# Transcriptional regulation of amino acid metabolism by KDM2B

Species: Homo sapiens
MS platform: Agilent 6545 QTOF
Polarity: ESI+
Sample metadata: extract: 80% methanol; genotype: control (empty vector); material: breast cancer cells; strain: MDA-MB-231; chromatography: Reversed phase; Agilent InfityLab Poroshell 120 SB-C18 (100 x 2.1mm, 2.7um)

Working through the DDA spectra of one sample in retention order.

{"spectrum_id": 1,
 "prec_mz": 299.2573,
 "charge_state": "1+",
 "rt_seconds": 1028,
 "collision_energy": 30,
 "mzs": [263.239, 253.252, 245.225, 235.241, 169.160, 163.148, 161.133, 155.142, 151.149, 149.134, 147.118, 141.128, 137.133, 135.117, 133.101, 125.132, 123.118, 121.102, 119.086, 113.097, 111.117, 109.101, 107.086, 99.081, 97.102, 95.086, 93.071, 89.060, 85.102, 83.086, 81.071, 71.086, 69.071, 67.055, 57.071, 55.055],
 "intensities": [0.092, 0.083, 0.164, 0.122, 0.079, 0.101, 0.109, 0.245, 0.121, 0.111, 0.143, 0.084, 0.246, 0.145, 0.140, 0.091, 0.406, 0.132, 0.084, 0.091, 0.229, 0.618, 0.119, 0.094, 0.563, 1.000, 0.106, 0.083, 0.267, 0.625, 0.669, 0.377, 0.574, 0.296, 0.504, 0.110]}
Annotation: The ion is C18H35O3+. Class: Fatty Acyls.
Peaks:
- 55.055: C4H7+
- 57.071: C4H9+
- 67.055: C5H7+
- 69.071: C5H9+
- 71.086: C5H11+
- 81.071: C6H9+
- 83.086: C6H11+
- 85.102: C6H13+
- 93.071: C7H9+
- 95.086: C7H11+
- 97.102: C7H13+
- 99.081: C6H11O+
- 107.086: C8H11+ (loss of C10H24O3)
- 109.101: C8H13+ (loss of C10H22O3)
- 111.117: C8H15+ (loss of C10H20O3)
- 113.097: C7H13O+ (loss of C11H22O2)
- 119.086: C9H11+ (loss of C9H24O3)
- 121.102: C9H13+ (loss of C9H22O3)
- 123.118: C9H15+ (loss of C9H20O3)
- 125.132: C9H17+ (loss of C9H18O3)
- 133.101: C10H13+ (loss of C8H22O3)
- 135.117: C10H15+ (loss of C8H20O3)
- 137.133: C10H17+ (loss of C8H18O3)
- 141.128: C9H17O+ (loss of C9H18O2)
- 147.118: C11H15+ (loss of C7H20O3)
- 149.134: C11H17+ (loss of C7H18O3)
- 151.149: C11H19+ (loss of C7H16O3)
- 161.133: C12H17+ (loss of C6H18O3)
- 163.148: C12H19+ (loss of C6H16O3)
- 169.160: C11H21O+ (loss of C7H14O2)

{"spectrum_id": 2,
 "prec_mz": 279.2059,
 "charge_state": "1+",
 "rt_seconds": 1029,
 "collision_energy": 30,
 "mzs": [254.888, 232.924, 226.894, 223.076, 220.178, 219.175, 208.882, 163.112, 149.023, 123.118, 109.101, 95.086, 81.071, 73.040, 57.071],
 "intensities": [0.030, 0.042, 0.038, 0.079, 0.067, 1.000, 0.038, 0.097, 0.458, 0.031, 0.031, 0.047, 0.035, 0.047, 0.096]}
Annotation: Ion C16H27N2O2+, likely [M+H]+ of C16H26N2O2; structure open. Class: Benzene and substituted derivatives.
Candidates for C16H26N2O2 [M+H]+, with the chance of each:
- (3,5-ditert-butyl-4-hydroxyphenyl)methylurea, CC(C)(C)c1cc(CNC(N)=O)cc(C(C)(C)C)c1O 26%
- CN(Cc1cc(C(C)(C)C)c(O)c(C(C)(C)C)c1)N=O (in silico) 12%
- not listed 62%
Peaks:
- 57.071: C4H9+
- 73.040: C2H5N2O+
- 95.086: C7H11+ (loss of C9H16N2O2)
- 163.112: C11H15O+ (loss of C5H12N2O)
- 219.175: C15H23O+ (loss of CH4N2O)

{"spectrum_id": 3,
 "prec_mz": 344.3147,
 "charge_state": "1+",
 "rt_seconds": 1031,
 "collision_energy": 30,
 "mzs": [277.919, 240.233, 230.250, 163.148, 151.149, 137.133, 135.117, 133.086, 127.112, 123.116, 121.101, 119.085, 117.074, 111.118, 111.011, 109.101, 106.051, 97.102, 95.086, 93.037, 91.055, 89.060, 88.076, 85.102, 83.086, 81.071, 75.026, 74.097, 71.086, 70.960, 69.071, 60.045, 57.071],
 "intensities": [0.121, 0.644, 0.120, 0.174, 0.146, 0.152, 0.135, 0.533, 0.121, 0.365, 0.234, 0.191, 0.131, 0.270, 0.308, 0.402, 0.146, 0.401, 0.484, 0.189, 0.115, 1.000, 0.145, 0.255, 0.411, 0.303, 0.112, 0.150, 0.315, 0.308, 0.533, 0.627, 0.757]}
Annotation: The ion is C20H42NO3+.
Peaks:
- 57.071: C4H9+
- 69.071: C5H9+
- 71.086: C5H11+
- 81.071: C6H9+
- 83.086: C6H11+
- 85.102: C6H13+
- 91.055: C7H7+
- 95.086: C7H11+
- 97.102: C7H13+
- 109.101: C8H13+
- 111.118: C8H15+
- 119.085: C9H11+
- 121.101: C9H13+
- 123.116: C9H15+
- 127.112: C8H15O+
- 135.117: C10H15+
- 137.133: C10H17+
- 151.149: C11H19+ (loss of C9H23NO3)
- 163.148: C12H19+ (loss of C8H23NO3)
- 240.233: C15H30NO+ (loss of C5H12O2)

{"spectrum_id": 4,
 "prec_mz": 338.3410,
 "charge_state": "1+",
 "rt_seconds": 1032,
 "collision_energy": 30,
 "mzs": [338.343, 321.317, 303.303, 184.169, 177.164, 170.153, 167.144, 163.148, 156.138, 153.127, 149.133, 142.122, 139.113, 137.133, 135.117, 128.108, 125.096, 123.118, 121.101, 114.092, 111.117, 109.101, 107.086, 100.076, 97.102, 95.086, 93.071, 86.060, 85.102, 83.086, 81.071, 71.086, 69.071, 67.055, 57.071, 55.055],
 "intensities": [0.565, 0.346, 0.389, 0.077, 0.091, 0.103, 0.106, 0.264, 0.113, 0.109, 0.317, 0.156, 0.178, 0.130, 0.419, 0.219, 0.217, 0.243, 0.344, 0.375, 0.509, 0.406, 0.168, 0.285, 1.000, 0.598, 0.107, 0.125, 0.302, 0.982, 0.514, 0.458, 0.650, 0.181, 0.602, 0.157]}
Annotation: The ion is C22H44NO+. Class: Fatty Acyls.
Peaks:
- 55.055: C4H7+
- 57.071: C4H9+
- 67.055: C5H7+
- 69.071: C5H9+
- 71.086: C5H11+
- 81.071: C6H9+
- 83.086: C6H11+
- 85.102: C6H13+
- 86.060: C4H8NO+
- 93.071: C7H9+
- 95.086: C7H11+
- 97.102: C7H13+
- 100.076: C5H10NO+
- 107.086: C8H11+
- 109.101: C8H13+
- 111.117: C8H15+
- 114.092: C6H12NO+
- 121.101: C9H13+
- 123.118: C9H15+
- 125.096: C8H13O+
- 128.108: C7H14NO+
- 135.117: C10H15+
- 137.133: C10H17+
- 139.113: C9H15O+ (loss of C13H29N)
- 149.133: C11H17+ (loss of C11H27NO)
- 153.127: C10H17O+ (loss of C12H27N)
- 156.138: C9H18NO+ (loss of C13H26)
- 163.148: C12H19+ (loss of C10H25NO)
- 167.144: C11H19O+ (loss of C11H25N)
- 177.164: C13H21+ (loss of C9H23NO)
- 321.317: C22H41O+ (loss of NH3)
- 338.343: C22H44NO+ (precursor)

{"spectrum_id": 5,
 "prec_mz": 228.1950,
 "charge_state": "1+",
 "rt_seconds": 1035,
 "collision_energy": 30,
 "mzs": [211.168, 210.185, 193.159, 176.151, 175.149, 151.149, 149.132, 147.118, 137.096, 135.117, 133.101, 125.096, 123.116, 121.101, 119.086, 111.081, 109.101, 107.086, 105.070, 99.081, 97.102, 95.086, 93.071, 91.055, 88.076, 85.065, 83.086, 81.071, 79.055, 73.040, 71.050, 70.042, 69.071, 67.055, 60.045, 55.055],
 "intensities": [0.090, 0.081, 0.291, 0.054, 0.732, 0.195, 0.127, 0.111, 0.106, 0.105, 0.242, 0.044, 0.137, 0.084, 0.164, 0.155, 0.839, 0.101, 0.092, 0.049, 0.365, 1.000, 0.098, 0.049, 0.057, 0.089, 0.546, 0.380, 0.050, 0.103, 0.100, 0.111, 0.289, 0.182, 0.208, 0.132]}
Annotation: The ion is C13H26NO2+. Class: Fatty Acyls.
Peaks:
- 55.055: C4H7+ (loss of C9H19NO2)
- 60.045: C2H6NO+ (loss of C11H20O)
- 67.055: C5H7+ (loss of C8H19NO2)
- 69.071: C5H9+ (loss of C8H17NO2)
- 71.050: C4H7O+ (loss of C9H19NO)
- 79.055: C6H7+ (loss of C7H19NO2)
- 81.071: C6H9+ (loss of C7H17NO2)
- 83.086: C6H11+ (loss of C7H15NO2)
- 85.065: C5H9O+ (loss of C8H17NO)
- 88.076: C4H10NO+ (loss of C9H16O)
- 91.055: C7H7+ (loss of C6H19NO2)
- 93.071: C7H9+ (loss of C6H17NO2)
- 95.086: C7H11+ (loss of C6H15NO2)
- 97.102: C7H13+ (loss of C6H13NO2)
- 99.081: C6H11O+ (loss of C7H15NO)
- 105.070: C8H9+ (loss of C5H17NO2)
- 107.086: C8H11+ (loss of C5H15NO2)
- 109.101: C8H13+ (loss of C5H13NO2)
- 111.081: C7H11O+ (loss of C6H15NO)
- 119.086: C9H11+ (loss of C4H15NO2)
- 121.101: C9H13+ (loss of C4H13NO2)
- 123.116: C9H15+ (loss of C4H11NO2)
- 125.096: C8H13O+ (loss of C5H13NO)
- 133.101: C10H13+ (loss of C3H13NO2)
- 135.117: C10H15+ (loss of C3H11NO2)
- 147.118: C11H15+ (loss of C2H11NO2)
- 151.149: C11H19+ (loss of C2H7NO2)
- 175.149: C13H19+ (loss of 2 H2O + NH3)
- 193.159: C13H21O+ (loss of H2O + NH3)
- 210.185: C13H24NO+ (loss of H2O)

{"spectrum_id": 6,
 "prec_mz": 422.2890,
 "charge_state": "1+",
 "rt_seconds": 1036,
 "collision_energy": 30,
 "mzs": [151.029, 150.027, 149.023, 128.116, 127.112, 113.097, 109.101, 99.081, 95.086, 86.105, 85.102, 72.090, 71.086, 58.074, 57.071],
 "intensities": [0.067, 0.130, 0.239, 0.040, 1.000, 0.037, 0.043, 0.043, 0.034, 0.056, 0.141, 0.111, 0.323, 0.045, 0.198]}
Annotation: The ion is C24H40NO5+.
Candidates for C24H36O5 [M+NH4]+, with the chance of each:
- CCCCC(CC)COC(=O)c1ccccc1C(=O)OCC(CC)CCC(C)=O (in silico) 11%
- not listed 89%
Peaks:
- 57.071: C4H9+
- 71.086: C5H11+
- 85.102: C6H13+
- 99.081: C6H11O+
- 109.101: C8H13+
- 127.112: C8H15O+
- 149.023: C8H5O3+

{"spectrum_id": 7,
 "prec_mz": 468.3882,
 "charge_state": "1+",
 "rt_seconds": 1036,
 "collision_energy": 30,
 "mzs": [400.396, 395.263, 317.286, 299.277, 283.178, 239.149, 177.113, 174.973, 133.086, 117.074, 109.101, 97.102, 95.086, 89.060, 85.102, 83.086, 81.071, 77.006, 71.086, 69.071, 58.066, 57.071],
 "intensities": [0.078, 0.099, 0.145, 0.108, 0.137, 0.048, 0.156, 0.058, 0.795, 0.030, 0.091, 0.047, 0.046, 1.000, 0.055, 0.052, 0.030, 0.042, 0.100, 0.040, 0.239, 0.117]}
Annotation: The ion is C24H54NO7+. Class: Organooxygen compounds.
Peaks:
- 57.071: C4H9+
- 69.071: C5H9+
- 71.086: C5H11+
- 83.086: C6H11+
- 85.102: C6H13+
- 95.086: C7H11+
- 97.102: C7H13+
- 109.101: C8H13+
- 239.149: C10H23O6+

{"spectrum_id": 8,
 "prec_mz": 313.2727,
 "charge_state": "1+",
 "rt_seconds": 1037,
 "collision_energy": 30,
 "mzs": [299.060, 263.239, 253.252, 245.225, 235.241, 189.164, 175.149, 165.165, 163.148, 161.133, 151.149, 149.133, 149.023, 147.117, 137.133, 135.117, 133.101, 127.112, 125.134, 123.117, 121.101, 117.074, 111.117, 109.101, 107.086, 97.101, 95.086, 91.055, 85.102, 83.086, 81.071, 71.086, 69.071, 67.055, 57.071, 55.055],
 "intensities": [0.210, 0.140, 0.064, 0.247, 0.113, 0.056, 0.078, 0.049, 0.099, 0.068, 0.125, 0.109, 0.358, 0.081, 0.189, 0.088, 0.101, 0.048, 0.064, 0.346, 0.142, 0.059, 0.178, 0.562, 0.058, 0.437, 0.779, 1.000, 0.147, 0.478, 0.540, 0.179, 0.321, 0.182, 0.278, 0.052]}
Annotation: The ion is C19H37O3+.
Peaks:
- 55.055: C4H7+
- 57.071: C4H9+
- 67.055: C5H7+
- 69.071: C5H9+
- 71.086: C5H11+
- 81.071: C6H9+
- 83.086: C6H11+
- 85.102: C6H13+
- 91.055: C7H7+
- 95.086: C7H11+
- 97.101: C7H13+
- 107.086: C8H11+
- 109.101: C8H13+
- 111.117: C8H15+
- 121.101: C9H13+ (loss of C10H24O3)
- 123.117: C9H15+ (loss of C10H22O3)
- 125.134: C9H17+ (loss of C10H20O3)
- 127.112: C8H15O+ (loss of C11H22O2)
- 133.101: C10H13+ (loss of C9H24O3)
- 135.117: C10H15+ (loss of C9H22O3)
- 137.133: C10H17+ (loss of C9H20O3)
- 147.117: C11H15+ (loss of C8H22O3)
- 149.133: C11H17+ (loss of C8H20O3)
- 151.149: C11H19+ (loss of C8H18O3)
- 161.133: C12H17+ (loss of C7H20O3)
- 165.165: C12H21+ (loss of C7H16O3)

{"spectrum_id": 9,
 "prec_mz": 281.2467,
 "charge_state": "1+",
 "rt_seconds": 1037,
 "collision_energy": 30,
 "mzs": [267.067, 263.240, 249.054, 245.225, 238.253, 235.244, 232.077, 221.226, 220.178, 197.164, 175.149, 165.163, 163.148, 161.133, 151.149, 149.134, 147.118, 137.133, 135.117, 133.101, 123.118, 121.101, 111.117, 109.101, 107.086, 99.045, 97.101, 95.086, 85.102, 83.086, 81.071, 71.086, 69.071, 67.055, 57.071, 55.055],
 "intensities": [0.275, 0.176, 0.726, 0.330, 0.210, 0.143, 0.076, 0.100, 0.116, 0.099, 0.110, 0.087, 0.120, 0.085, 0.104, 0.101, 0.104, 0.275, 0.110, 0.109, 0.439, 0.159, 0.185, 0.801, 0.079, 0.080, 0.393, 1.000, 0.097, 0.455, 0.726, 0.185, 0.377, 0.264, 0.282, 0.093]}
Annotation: The ion is C18H33O2+.
Peaks:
- 55.055: C4H7+
- 57.071: C4H9+
- 67.055: C5H7+
- 69.071: C5H9+
- 71.086: C5H11+
- 81.071: C6H9+
- 83.086: C6H11+ (loss of C12H22O2)
- 85.102: C6H13+ (loss of C12H20O2)
- 95.086: C7H11+ (loss of C11H22O2)
- 97.101: C7H13+ (loss of C11H20O2)
- 99.045: C5H7O2+ (loss of C13H26)
- 107.086: C8H11+ (loss of C10H22O2)
- 109.101: C8H13+ (loss of C10H20O2)
- 111.117: C8H15+ (loss of C10H18O2)
- 121.101: C9H13+ (loss of C9H20O2)
- 123.118: C9H15+ (loss of C9H18O2)
- 133.101: C10H13+ (loss of C8H20O2)
- 135.117: C10H15+ (loss of C8H18O2)
- 137.133: C10H17+ (loss of C8H16O2)
- 147.118: C11H15+ (loss of C7H18O2)
- 149.134: C11H17+ (loss of C7H16O2)
- 151.149: C11H19+ (loss of C7H14O2)
- 163.148: C12H19+ (loss of C6H14O2)
- 221.226: C16H29+ (loss of C2H4O2)
- 235.244: C17H31+ (loss of CH2O2)

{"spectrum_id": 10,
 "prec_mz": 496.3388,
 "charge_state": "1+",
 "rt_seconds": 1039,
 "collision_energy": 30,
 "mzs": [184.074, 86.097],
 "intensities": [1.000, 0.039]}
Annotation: The ion is C24H51NO7P+. Class: Glycerophospholipids.
Peaks:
- 184.074: C5H15NO4P+

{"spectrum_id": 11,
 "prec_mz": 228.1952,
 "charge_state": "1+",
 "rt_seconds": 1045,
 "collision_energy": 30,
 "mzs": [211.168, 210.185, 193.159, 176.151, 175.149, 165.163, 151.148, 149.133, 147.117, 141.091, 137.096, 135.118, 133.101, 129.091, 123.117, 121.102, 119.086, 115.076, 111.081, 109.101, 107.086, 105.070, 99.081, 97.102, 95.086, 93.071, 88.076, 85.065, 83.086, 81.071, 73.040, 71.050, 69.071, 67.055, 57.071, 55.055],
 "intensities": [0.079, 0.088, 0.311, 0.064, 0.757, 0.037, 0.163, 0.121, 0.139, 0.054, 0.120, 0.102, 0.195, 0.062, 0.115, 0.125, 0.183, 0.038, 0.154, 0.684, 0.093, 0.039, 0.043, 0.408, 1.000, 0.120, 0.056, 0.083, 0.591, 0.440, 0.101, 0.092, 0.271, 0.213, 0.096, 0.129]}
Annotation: The ion is C13H26NO2+. Class: Fatty Acyls.
Peaks:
- 55.055: C4H7+ (loss of C9H19NO2)
- 57.071: C4H9+ (loss of C9H17NO2)
- 67.055: C5H7+ (loss of C8H19NO2)
- 69.071: C5H9+ (loss of C8H17NO2)
- 71.050: C4H7O+ (loss of C9H19NO)
- 81.071: C6H9+ (loss of C7H17NO2)
- 83.086: C6H11+ (loss of C7H15NO2)
- 85.065: C5H9O+ (loss of C8H17NO)
- 88.076: C4H10NO+ (loss of C9H16O)
- 93.071: C7H9+ (loss of C6H17NO2)
- 95.086: C7H11+ (loss of C6H15NO2)
- 97.102: C7H13+ (loss of C6H13NO2)
- 99.081: C6H11O+ (loss of C7H15NO)
- 107.086: C8H11+ (loss of C5H15NO2)
- 109.101: C8H13+ (loss of C5H13NO2)
- 111.081: C7H11O+ (loss of C6H15NO)
- 119.086: C9H11+ (loss of C4H15NO2)
- 121.102: C9H13+ (loss of C4H13NO2)
- 123.117: C9H15+ (loss of C4H11NO2)
- 129.091: C7H13O2+ (loss of C6H13N)
- 133.101: C10H13+ (loss of C3H13NO2)
- 135.118: C10H15+ (loss of C3H11NO2)
- 141.091: C8H13O2+ (loss of C5H13N)
- 147.117: C11H15+ (loss of C2H11NO2)
- 149.133: C11H17+ (loss of C2H9NO2)
- 151.148: C11H19+ (loss of C2H7NO2)
- 175.149: C13H19+ (loss of 2 H2O + NH3)
- 193.159: C13H21O+ (loss of H2O + NH3)
- 210.185: C13H24NO+ (loss of H2O)

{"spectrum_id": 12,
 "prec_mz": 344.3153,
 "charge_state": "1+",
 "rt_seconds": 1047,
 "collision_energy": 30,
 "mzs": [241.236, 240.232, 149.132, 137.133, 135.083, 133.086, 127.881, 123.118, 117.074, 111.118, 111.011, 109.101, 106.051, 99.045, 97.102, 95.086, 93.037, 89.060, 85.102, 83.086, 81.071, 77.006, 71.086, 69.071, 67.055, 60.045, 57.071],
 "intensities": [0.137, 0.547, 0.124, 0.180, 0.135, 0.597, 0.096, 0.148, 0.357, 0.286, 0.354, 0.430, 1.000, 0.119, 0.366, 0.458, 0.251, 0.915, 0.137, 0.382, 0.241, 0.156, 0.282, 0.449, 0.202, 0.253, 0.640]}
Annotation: The ion is C20H42NO3+.
Peaks:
- 57.071: C4H9+
- 60.045: C2H6NO+
- 67.055: C5H7+
- 69.071: C5H9+
- 71.086: C5H11+
- 81.071: C6H9+
- 83.086: C6H11+
- 85.102: C6H13+
- 95.086: C7H11+
- 97.102: C7H13+
- 99.045: C5H7O2+
- 106.051: C3H8NO3+
- 109.101: C8H13+
- 111.118: C8H15+
- 123.118: C9H15+
- 137.133: C10H17+
- 240.232: C15H30NO+ (loss of C5H12O2)

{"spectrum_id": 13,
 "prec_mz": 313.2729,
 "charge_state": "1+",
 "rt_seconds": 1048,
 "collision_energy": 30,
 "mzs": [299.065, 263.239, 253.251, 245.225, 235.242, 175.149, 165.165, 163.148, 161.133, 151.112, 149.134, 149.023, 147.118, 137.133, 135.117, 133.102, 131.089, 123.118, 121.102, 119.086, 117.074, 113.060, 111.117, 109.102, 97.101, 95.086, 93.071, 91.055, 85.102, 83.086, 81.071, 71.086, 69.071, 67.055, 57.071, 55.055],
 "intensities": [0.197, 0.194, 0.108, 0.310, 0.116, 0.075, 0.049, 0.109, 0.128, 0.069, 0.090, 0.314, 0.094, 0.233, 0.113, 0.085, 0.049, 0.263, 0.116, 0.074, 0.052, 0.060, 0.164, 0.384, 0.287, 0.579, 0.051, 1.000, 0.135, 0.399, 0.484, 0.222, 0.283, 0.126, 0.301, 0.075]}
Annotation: The ion is C19H37O3+. Class: Fatty Acyls.
Candidates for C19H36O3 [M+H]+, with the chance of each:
- CCCCCCCCC1OC1CCCCCCCC(=O)OC 11%
- not listed 89%
Peaks:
- 55.055: C4H7+
- 57.071: C4H9+
- 67.055: C5H7+
- 69.071: C5H9+
- 71.086: C5H11+
- 81.071: C6H9+
- 83.086: C6H11+
- 85.102: C6H13+
- 91.055: C7H7+
- 93.071: C7H9+
- 95.086: C7H11+
- 97.101: C7H13+
- 109.102: C8H13+
- 111.117: C8H15+
- 113.060: C6H9O2+
- 119.086: C9H11+ (loss of C10H26O3)
- 121.102: C9H13+ (loss of C10H24O3)
- 123.118: C9H15+ (loss of C10H22O3)
- 133.102: C10H13+ (loss of C9H24O3)
- 135.117: C10H15+ (loss of C9H22O3)
- 137.133: C10H17+ (loss of C9H20O3)
- 147.118: C11H15+ (loss of C8H22O3)
- 149.134: C11H17+ (loss of C8H20O3)
- 151.112: C10H15O+ (loss of C9H22O2)
- 161.133: C12H17+ (loss of C7H20O3)
- 163.148: C12H19+ (loss of C7H18O3)
- 165.165: C12H21+ (loss of C7H16O3)
- 235.242: C17H31+ (loss of C2H6O3)
- 263.239: C18H31O+ (loss of CH6O2)

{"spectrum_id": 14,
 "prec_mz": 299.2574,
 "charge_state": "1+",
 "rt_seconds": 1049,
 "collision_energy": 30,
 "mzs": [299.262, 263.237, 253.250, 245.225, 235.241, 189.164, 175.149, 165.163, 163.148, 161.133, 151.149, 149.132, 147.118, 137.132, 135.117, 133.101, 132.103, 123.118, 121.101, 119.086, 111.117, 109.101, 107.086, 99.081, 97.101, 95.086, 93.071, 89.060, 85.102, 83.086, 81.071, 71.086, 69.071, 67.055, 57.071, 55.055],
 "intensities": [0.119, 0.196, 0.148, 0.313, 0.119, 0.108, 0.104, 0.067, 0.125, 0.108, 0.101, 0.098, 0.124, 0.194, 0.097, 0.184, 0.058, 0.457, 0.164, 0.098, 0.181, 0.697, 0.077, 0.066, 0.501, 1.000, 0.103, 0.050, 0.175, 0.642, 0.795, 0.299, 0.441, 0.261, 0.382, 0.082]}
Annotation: The ion is C18H35O3+. Class: Fatty Acyls.
Peaks:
- 55.055: C4H7+
- 57.071: C4H9+
- 67.055: C5H7+
- 69.071: C5H9+
- 71.086: C5H11+
- 81.071: C6H9+
- 83.086: C6H11+
- 85.102: C6H13+
- 93.071: C7H9+
- 95.086: C7H11+
- 97.101: C7H13+
- 99.081: C6H11O+
- 107.086: C8H11+ (loss of C10H24O3)
- 109.101: C8H13+ (loss of C10H22O3)
- 111.117: C8H15+ (loss of C10H20O3)
- 119.086: C9H11+ (loss of C9H24O3)
- 121.101: C9H13+ (loss of C9H22O3)
- 123.118: C9H15+ (loss of C9H20O3)
- 133.101: C10H13+ (loss of C8H22O3)
- 135.117: C10H15+ (loss of C8H20O3)
- 137.132: C10H17+ (loss of C8H18O3)
- 147.118: C11H15+ (loss of C7H20O3)
- 151.149: C11H19+ (loss of C7H16O3)
- 161.133: C12H17+ (loss of C6H18O3)
- 163.148: C12H19+ (loss of C6H16O3)
- 263.237: C18H31O+ (loss of 2 H2O)
- 299.262: C18H35O3+ (precursor)

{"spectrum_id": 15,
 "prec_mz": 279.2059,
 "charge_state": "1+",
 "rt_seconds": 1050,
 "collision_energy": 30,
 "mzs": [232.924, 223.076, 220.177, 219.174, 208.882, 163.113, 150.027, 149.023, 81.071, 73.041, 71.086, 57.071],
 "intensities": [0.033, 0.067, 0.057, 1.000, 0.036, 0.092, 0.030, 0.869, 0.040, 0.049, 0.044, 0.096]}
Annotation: Ion C16H27N2O2+, likely [M+H]+ of C16H26N2O2; structure open. Class: Benzene and substituted derivatives.
Candidates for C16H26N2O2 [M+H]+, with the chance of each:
- (3,5-ditert-butyl-4-hydroxyphenyl)methylurea, CC(C)(C)c1cc(CNC(N)=O)cc(C(C)(C)C)c1O 26%
- CN(Cc1cc(C(C)(C)C)c(O)c(C(C)(C)C)c1)N=O (in silico) 12%
- not listed 62%
Peaks:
- 57.071: C4H9+
- 71.086: C5H11+
- 73.041: C2H5N2O+
- 163.113: C11H15O+ (loss of C5H12N2O)
- 219.174: C15H23O+ (loss of CH4N2O)

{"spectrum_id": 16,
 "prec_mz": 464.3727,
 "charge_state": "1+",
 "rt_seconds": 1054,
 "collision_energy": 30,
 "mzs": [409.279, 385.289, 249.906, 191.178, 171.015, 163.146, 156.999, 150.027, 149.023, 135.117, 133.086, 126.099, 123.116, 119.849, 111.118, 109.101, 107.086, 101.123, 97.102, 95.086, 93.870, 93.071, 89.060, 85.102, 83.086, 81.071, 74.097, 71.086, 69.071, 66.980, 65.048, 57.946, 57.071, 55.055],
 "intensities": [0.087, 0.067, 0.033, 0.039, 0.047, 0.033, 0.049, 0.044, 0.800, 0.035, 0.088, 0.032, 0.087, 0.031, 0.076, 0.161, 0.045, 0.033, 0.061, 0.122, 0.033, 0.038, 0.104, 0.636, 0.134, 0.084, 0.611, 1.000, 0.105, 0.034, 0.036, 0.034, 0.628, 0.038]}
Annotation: The ion is C28H50NO4+.
Peaks:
- 57.071: C4H9+
- 69.071: C5H9+
- 71.086: C5H11+
- 81.071: C6H9+
- 83.086: C6H11+
- 85.102: C6H13+
- 95.086: C7H11+
- 97.102: C7H13+
- 107.086: C8H11+
- 109.101: C8H13+
- 111.118: C8H15+
- 123.116: C9H15+
- 149.023: C8H5O3+

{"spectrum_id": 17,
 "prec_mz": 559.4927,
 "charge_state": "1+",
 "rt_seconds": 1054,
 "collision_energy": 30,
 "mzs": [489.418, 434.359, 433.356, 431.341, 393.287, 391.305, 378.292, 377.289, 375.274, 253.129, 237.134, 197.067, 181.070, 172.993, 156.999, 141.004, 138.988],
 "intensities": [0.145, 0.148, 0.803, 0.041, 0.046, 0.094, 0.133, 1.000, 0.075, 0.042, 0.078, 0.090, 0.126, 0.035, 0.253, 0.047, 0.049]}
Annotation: Not annotated.

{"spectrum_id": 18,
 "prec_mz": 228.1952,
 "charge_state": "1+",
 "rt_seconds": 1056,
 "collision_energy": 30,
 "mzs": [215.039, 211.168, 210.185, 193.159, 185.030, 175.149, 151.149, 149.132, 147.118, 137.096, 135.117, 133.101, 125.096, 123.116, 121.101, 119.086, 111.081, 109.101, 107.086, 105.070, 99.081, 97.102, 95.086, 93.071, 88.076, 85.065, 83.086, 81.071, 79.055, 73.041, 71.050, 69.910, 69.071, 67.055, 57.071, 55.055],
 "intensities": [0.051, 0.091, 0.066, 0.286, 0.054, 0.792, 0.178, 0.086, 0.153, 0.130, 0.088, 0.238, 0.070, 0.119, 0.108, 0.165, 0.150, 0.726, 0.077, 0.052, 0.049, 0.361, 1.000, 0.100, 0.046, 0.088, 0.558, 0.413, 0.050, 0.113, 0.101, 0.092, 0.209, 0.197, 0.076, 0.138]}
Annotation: The ion is C13H26NO2+. Class: Fatty Acyls.
Peaks:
- 55.055: C4H7+ (loss of C9H19NO2)
- 57.071: C4H9+ (loss of C9H17NO2)
- 67.055: C5H7+ (loss of C8H19NO2)
- 69.071: C5H9+ (loss of C8H17NO2)
- 71.050: C4H7O+ (loss of C9H19NO)
- 79.055: C6H7+ (loss of C7H19NO2)
- 81.071: C6H9+ (loss of C7H17NO2)
- 83.086: C6H11+ (loss of C7H15NO2)
- 85.065: C5H9O+ (loss of C8H17NO)
- 88.076: C4H10NO+ (loss of C9H16O)
- 93.071: C7H9+ (loss of C6H17NO2)
- 95.086: C7H11+ (loss of C6H15NO2)
- 97.102: C7H13+ (loss of C6H13NO2)
- 99.081: C6H11O+ (loss of C7H15NO)
- 105.070: C8H9+ (loss of C5H17NO2)
- 107.086: C8H11+ (loss of C5H15NO2)
- 109.101: C8H13+ (loss of C5H13NO2)
- 111.081: C7H11O+ (loss of C6H15NO)
- 119.086: C9H11+ (loss of C4H15NO2)
- 121.101: C9H13+ (loss of C4H13NO2)
- 125.096: C8H13O+ (loss of C5H13NO)
- 133.101: C10H13+ (loss of C3H13NO2)
- 135.117: C10H15+ (loss of C3H11NO2)
- 147.118: C11H15+ (loss of C2H11NO2)
- 151.149: C11H19+ (loss of C2H7NO2)
- 175.149: C13H19+ (loss of 2 H2O + NH3)
- 193.159: C13H21O+ (loss of H2O + NH3)
- 210.185: C13H24NO+ (loss of H2O)
